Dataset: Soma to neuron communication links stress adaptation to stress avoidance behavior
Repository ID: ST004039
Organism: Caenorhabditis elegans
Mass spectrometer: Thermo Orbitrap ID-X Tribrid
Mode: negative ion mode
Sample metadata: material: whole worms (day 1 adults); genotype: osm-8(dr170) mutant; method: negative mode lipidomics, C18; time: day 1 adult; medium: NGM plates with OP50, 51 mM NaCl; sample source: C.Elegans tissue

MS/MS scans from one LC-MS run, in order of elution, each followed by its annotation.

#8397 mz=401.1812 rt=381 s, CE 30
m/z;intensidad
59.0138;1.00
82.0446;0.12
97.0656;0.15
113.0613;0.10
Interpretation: The ion is C19H29O9-.
Peaks:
59.0138 = C2H3O2-
97.0656 = C6H9O-
113.0613 = C6H9O2-

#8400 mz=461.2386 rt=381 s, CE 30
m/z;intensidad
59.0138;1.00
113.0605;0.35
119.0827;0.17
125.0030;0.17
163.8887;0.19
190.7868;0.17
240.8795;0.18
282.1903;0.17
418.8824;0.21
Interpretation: The ion is C22H37O10-.
Peaks:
59.0138 = C2H3O2-
113.0605 = C6H9O2-

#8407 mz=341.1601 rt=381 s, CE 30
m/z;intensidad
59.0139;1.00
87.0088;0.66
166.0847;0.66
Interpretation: The ion is C17H25O7-.
Peaks:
59.0139 = C2H3O2-
87.0088 = C3H3O3-
